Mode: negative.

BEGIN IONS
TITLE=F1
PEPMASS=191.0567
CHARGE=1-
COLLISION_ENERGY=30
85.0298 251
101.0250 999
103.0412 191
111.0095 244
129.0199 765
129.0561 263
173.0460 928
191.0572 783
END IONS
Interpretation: Composition C7H11O6-; not identified further. RT 46 s.
Peaks:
  85.0298 C4H5O2-
  101.0250 C4H5O3-
  103.0412 C4H7O3-
  111.0095 C5H3O3-
  129.0199 C5H5O4-
  129.0561 C6H9O3-
  173.0460 C7H9O5-
  191.0572 C7H11O6- precursor

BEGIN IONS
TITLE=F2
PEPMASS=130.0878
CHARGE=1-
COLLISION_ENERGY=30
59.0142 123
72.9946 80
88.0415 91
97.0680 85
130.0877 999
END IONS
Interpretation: Ion C6H12NO2-, likely [M-H]- of C6H13NO2; structure open. RT 73 s.
Peaks:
  59.0142 C2H3O2-
  88.0415 C3H6NO2-
  130.0877 C6H12NO2- precursor

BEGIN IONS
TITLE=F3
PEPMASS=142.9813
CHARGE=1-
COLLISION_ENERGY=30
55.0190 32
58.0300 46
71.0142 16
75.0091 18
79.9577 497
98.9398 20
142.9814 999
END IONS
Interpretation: Ion C5H3O3S-, likely [M-H]- of C5H4O3S; structure open. RT 53 s.
Peaks:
  55.0190 C3H3O-
  142.9814 C5H3O3S- precursor

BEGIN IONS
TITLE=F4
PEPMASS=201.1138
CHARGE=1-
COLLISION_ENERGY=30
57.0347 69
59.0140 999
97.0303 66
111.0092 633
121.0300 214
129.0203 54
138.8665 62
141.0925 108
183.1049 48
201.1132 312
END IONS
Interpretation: Composition C10H17O4-; not identified further. RT 73 s.
Peaks:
  57.0347 C3H5O-
  59.0140 C2H3O2-
  97.0303 C5H5O2-
  121.0300 C7H5O2-
  129.0203 C5H5O4-
  141.0925 C8H13O2-
  201.1132 C10H17O4- precursor

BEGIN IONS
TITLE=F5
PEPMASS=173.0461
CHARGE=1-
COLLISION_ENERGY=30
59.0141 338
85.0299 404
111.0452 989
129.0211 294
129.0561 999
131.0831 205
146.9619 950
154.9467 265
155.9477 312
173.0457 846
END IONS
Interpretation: Ion C7H9O5-, likely [M-H]- of C7H10O5; structure open. RT 58 s.
Candidates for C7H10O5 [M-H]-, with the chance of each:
  2-Oxoheptanedioic acid, O=C(O)CCCCC(=O)C(=O)O, p=0.30
  C=C(C(=O)O)C(O)CCC(=O)O (in silico), p=0.05
  2-(2-oxoethyl)pentanedioic acid, O=CCC(CCC(=O)O)C(=O)O, p=0.04
  O=C(O)CCC1OC(=O)CC1O (in silico), p=0.03
  none of these, p=0.58
Peaks:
  59.0141 C2H3O2-
  85.0299 C4H5O2-
  111.0452 C6H7O2-
  129.0561 C6H9O3-
  173.0457 C7H9O5- precursor

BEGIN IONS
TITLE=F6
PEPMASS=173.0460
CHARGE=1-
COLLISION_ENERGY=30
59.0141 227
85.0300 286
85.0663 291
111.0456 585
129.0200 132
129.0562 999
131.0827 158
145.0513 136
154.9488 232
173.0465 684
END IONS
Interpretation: Composition C7H9O5-; not identified further. RT 47 s.
Peaks:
  59.0141 C2H3O2-
  85.0300 C4H5O2-
  85.0663 C5H9O-
  111.0456 C6H7O2-
  129.0200 C5H5O4-
  129.0562 C6H9O3-
  145.0513 C6H9O4-
  173.0465 C7H9O5- precursor

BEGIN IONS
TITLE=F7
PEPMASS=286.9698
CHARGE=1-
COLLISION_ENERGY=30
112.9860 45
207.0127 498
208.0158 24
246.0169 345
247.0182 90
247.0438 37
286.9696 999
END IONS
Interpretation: Ion C10H7O6S2-, likely [M-H]- of C10H8O6S2; structure open. Likely class: Naphthalenes. RT 52 s.
Candidates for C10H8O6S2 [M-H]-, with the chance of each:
  Naphthalene-2,6-disulfonic acid, O=S(=O)(O)c1ccc2cc(S(=O)(=O)O)ccc2c1, p=0.43
  1,5-naphthalenedisulfonic acid, O=S(=O)(O)c1cccc2c(S(=O)(=O)O)cccc12, p=0.16
  naphthalene-1,6-disulfonic acid, O=S(=O)(O)c1ccc2c(S(=O)(=O)O)cccc2c1, p=0.13
  naphthalene-2,7-disulfonic acid, O=S(=O)(O)c1ccc2ccc(S(=O)(=O)O)cc2c1, p=0.08
  naphthalene-1,4-disulfonic acid, O=S(=O)(O)c1ccc(S(=O)(=O)O)c2ccccc12, p=0.06
  none of these, p=0.14
Peaks:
  207.0127 C10H7O3S-
  286.9696 C10H7O6S2- precursor

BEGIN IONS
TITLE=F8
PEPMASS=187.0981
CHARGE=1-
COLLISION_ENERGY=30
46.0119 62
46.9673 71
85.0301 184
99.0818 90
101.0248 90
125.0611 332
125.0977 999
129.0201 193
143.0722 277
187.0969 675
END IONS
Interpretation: Composition C9H15O4-; not identified further. RT 64 s.
Peaks:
  85.0301 C4H5O2-
  99.0818 C6H11O-
  101.0248 C4H5O3-
  125.0611 C7H9O2-
  125.0977 C8H13O-
  129.0201 C5H5O4-
  143.0722 C7H11O3-
  187.0969 C9H15O4- precursor

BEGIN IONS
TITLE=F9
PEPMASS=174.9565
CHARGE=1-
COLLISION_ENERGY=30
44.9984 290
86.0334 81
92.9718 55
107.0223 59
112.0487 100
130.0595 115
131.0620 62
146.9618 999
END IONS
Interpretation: Composition CH3O8S-; not identified further. May be an in-source fragment. RT 68 s.
Peaks:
  44.9984 CHO2-
  146.9618 H3O7S-

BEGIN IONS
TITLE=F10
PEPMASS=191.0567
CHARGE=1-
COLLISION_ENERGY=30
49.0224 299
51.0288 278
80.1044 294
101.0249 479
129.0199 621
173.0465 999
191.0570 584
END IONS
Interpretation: Composition C7H11O6-; not identified further. RT 63 s.
Peaks:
  101.0249 C4H5O3-
  129.0199 C5H5O4-
  173.0465 C7H9O5-
  191.0570 C7H11O6- precursor

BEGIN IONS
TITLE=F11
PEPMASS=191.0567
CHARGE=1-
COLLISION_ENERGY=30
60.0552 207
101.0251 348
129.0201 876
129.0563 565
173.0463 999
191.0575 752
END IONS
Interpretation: Composition C7H11O6-; not identified further. RT 67 s.
Peaks:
  101.0251 C4H5O3-
  129.0201 C5H5O4-
  129.0563 C6H9O3-
  173.0463 C7H9O5-
  191.0575 C7H11O6- precursor

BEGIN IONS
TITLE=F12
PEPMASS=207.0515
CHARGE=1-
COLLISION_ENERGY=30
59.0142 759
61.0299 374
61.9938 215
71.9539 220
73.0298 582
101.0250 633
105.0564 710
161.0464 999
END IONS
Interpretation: Composition C7H11O7-; not identified further. Likely class: Carboxylic acids and derivatives. RT 54 s.
Peaks:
  59.0142 C2H3O2-
  61.0299 C2H5O2-
  73.0298 C3H5O2-
  101.0250 C4H5O3-
  105.0564 C4H9O3-
  161.0464 C6H9O5-

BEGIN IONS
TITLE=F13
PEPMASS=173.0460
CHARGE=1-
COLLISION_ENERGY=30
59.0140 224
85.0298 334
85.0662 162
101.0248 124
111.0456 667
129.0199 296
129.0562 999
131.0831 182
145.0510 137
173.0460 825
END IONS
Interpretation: Composition C7H9O5-; not identified further. RT 51 s.
Peaks:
  59.0140 C2H3O2-
  85.0298 C4H5O2-
  85.0662 C5H9O-
  101.0248 C4H5O3-
  111.0456 C6H7O2-
  129.0199 C5H5O4-
  129.0562 C6H9O3-
  145.0510 C6H9O4-
  173.0460 C7H9O5- precursor

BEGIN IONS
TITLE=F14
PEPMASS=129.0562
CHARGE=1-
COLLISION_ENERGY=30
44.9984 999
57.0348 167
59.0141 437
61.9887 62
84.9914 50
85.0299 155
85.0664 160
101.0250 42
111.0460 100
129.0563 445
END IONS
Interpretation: Composition C6H9O3-; not identified further. RT 61 s.
Peaks:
  44.9984 CHO2-
  57.0348 C3H5O-
  59.0141 C2H3O2-
  85.0299 C4H5O2-
  85.0664 C5H9O-
  101.0250 C4H5O3-
  111.0460 C6H7O2-
  129.0563 C6H9O3- precursor

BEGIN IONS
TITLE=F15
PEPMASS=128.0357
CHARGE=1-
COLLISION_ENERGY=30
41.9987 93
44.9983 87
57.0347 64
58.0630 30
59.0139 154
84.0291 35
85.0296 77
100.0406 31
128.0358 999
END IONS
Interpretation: Ion C5H6NO3-, likely [M-H]- of C5H7NO3; structure open. RT 72 s.
Peaks:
  41.9987 CNO-
  44.9983 CHO2-
  57.0347 C3H5O-
  59.0139 C2H3O2-
  85.0296 C4H5O2-
  100.0406 C4H6NO2-
  128.0358 C5H6NO3- precursor

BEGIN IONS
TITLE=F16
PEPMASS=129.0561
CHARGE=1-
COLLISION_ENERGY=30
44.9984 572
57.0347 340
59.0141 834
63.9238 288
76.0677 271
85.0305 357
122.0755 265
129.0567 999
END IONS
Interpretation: Composition C6H9O3-; not identified further. RT 69 s.
Peaks:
  44.9984 CHO2-
  57.0347 C3H5O-
  59.0141 C2H3O2-
  85.0305 C4H5O2-
  129.0567 C6H9O3- precursor

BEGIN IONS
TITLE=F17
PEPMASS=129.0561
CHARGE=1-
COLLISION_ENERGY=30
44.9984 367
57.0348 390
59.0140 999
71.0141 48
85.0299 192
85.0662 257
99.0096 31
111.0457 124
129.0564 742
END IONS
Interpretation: Composition C6H9O3-; not identified further. RT 65 s.
Peaks:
  44.9984 CHO2-
  57.0348 C3H5O-
  59.0140 C2H3O2-
  71.0141 C3H3O2-
  85.0299 C4H5O2-
  85.0662 C5H9O-
  111.0457 C6H7O2-
  129.0564 C6H9O3- precursor

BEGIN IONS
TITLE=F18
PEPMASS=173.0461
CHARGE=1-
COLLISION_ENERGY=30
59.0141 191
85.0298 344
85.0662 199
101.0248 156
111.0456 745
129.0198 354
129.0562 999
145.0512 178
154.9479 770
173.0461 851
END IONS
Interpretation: Ion C7H9O5-, likely [M-H]- of C7H10O5; structure open. RT 62 s.
Candidates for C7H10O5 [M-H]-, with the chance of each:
  2-Oxoheptanedioic acid, O=C(O)CCCCC(=O)C(=O)O, p=0.30
  C=C(C(=O)O)C(O)CCC(=O)O (in silico), p=0.05
  2-(2-oxoethyl)pentanedioic acid, O=CCC(CCC(=O)O)C(=O)O, p=0.04
  O=C(O)CCC1OC(=O)CC1O (in silico), p=0.03
  none of these, p=0.58
Peaks:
  59.0141 C2H3O2-
  85.0298 C4H5O2-
  85.0662 C5H9O-
  101.0248 C4H5O3-
  111.0456 C6H7O2-
  129.0198 C5H5O4-
  129.0562 C6H9O3-
  145.0512 C6H9O4-
  173.0461 C7H9O5- precursor

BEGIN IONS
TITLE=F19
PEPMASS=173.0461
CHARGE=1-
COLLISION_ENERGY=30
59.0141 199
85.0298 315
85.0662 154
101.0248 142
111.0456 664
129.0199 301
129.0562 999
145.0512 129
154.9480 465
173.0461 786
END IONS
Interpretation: Ion C7H9O5-, likely [M-H]- of C7H10O5; structure open. RT 66 s.
Candidates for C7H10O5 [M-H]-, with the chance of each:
  2-Oxoheptanedioic acid, O=C(O)CCCCC(=O)C(=O)O, p=0.30
  C=C(C(=O)O)C(O)CCC(=O)O (in silico), p=0.05
  2-(2-oxoethyl)pentanedioic acid, O=CCC(CCC(=O)O)C(=O)O, p=0.04
  O=C(O)CCC1OC(=O)CC1O (in silico), p=0.03
  none of these, p=0.58
Peaks:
  59.0141 C2H3O2-
  85.0298 C4H5O2-
  85.0662 C5H9O-
  101.0248 C4H5O3-
  111.0456 C6H7O2-
  129.0199 C5H5O4-
  129.0562 C6H9O3-
  145.0512 C6H9O4-
  173.0461 C7H9O5- precursor

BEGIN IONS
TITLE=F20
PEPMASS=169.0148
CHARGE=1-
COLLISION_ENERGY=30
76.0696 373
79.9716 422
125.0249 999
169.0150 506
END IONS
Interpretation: Composition C7H5O5-; not identified further. RT 60 s.
Peaks:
  125.0249 C6H5O3-
  169.0150 C7H5O5- precursor

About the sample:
Acquired on: Thermo Orbitrap Exploris 120
Study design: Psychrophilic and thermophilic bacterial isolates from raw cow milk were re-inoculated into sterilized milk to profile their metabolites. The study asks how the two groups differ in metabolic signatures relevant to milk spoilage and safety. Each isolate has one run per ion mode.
Run details: strain: isolate FR1; treatment: thermophilic isolate inoculated, 55 C for 48 hours; group: thermophile; material: sterilized milk culture; method: negative ion mode
Project: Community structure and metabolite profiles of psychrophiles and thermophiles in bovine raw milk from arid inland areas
